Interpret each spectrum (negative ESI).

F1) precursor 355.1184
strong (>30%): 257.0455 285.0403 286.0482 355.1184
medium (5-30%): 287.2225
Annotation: Ion formula C20H19O6-; adduct and structure open.
Peak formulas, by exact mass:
  257.0455 C14H9O5- (C6H10O lost)
  285.0403 C15H9O6- (C5H10 lost)
  286.0482 C15H10O6-•
  355.1184 C20H19O6- precursor

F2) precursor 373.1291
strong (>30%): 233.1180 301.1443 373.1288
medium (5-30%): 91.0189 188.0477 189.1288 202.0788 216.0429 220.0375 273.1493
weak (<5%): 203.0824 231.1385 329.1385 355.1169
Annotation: C20H21O7-; most likely C20H22O7 as [M-H]-. No structure assigned.
Peak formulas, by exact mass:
  188.0477 C11H8O3-•
  189.1288 C13H17O- (C7H4O6 lost)
  216.0429 C12H8O4-•
  220.0375 C11H8O5-•
  233.1180 C14H17O3- (C6H4O4 lost)
  273.1493 C17H21O3- (C3O4 lost)
  301.1443 C18H21O4- (C2O3 lost)
  329.1385 C19H21O5- (CO2 lost)
  373.1288 C20H21O7- precursor
Chance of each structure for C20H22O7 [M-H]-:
  Tinosporide, CC12CC(c3ccoc3)OC(=O)C1CCC1(C)C2C2OC(=O)C1(O)C1OC21: 0.29
  CC1CC(=O)C23COC4OC(C5=CC(=O)OC5=O)CC14C2CCCC31CO1: 0.09
  other: 0.62

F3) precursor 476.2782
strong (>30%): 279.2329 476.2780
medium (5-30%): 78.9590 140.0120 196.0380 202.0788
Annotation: Fragments are those of a lysophosphatidylethanolamine. Mass fits LPE 18:2, C23H44NO7P, as [M-H]-. Double-bond position and branching are not determined.
Peak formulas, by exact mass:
  78.9590 O3P-
  140.0120 C2H7NO4P-
  196.0380 C5H11NO5P-
  279.2329 C18H31O2- (C5H12NO5P lost)
  476.2780 C23H43NO7P- precursor

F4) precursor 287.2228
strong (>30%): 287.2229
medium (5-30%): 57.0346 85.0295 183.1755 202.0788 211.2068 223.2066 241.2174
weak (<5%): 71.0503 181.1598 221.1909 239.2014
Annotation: Ion formula C16H31O4-; adduct and structure open. Likely class: Fatty Acyls.
Peak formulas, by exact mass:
  57.0346 C3H5O-
  71.0503 C4H7O-
  85.0295 C4H5O2-
  181.1598 C12H21O- (C4H10O3 lost)
  183.1755 C12H23O- (C4H8O3 lost)
  211.2068 C14H27O- (C2H4O3 lost)
  221.1909 C15H25O- (CH6O3 lost)
  223.2066 C15H27O- (CH2O2 + H2O lost)
  239.2014 C15H27O2- (CH4O2 lost)
  241.2174 C15H29O2- (CH2O2 lost)
  287.2229 C16H31O4- precursor

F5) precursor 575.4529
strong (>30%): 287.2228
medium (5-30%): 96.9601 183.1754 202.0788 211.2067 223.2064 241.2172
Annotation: Ion formula C32H63O8-; adduct and structure open.
Peak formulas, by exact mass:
  183.1754 C12H23O-
  211.2067 C14H27O-
  223.2064 C15H27O-
  241.2172 C15H29O2-
  287.2228 C16H31O4-

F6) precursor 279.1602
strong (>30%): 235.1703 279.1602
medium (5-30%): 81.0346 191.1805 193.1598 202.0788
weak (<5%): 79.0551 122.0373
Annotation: Ion formula C16H23O4-; adduct and structure open.
Peak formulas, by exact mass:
  81.0346 C5H5O- (C11H18O3 lost)
  191.1805 C14H23- (C2O4 lost)
  193.1598 C13H21O- (C3H2O3 lost)
  235.1703 C15H23O2- (CO2 lost)
  279.1602 C16H23O4- precursor

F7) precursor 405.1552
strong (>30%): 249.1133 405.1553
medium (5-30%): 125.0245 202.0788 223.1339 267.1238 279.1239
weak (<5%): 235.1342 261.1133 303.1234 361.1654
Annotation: C21H25O8-; most likely C21H26O8 as [M-H]-. No structure assigned.
Peak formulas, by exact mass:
  125.0245 C6H5O3-
  223.1339 C13H19O3- (C8H6O5 lost)
  235.1342 C14H19O3- (C7H6O5 lost)
  249.1133 C14H17O4- (C7H8O4 lost)
  261.1133 C15H17O4- (C6H8O4 lost)
  267.1238 C14H19O5- (C7H6O3 lost)
  279.1239 C15H19O5- (C6H6O3 lost)
  303.1234 C17H19O5- (C4H6O3 lost)
  361.1654 C20H25O6- (CO2 lost)
  405.1553 C21H25O8- precursor

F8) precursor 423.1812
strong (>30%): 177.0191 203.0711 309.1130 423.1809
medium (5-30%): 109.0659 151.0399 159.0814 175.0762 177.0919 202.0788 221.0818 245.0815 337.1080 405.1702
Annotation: C25H27O6-; most likely C25H28O6 as [M-H]-. No structure assigned.
Peak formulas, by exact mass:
  109.0659 C7H9O-
  151.0399 C8H7O3-
  159.0814 C11H11O-
  175.0762 C11H11O2-
  177.0191 C9H5O4-
  177.0919 C11H13O2-
  203.0711 C12H11O3-
  221.0818 C12H13O4-
  245.0815 C14H13O4- (C11H14O2 lost)
  309.1130 C19H17O4- (C6H10O2 lost)
  337.1080 C20H17O5- (C5H10O lost)
  405.1702 C25H25O5- (H2O lost)
  423.1809 C25H27O6- precursor
Chance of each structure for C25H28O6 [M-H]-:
  C=C(C)C1COc2c(C)cc(O)c(C(=O)c3c(O)ccc(CC=C(C)C)c3O)c2C1O: 0.24
  Arugosin C, CC(C)=CCc1ccc2c(c1O)C(=O)c1c(O)cc(C)c3c1C(O2)C(C(C)(C)O)CO3: 0.19
  arugosin A (hydroxy-aldehyde form), CC(C)=CCOc1c(C)cc(O)c(C(=O)c2c(O)ccc(CC=C(C)C)c2O)c1C=O: 0.05
  arugosin A (lactol form), CC(C)=CCOc1c(C)cc(O)c2c1C(O)Oc1ccc(CC=C(C)C)c(O)c1C2=O: 0.03
  other: 0.49
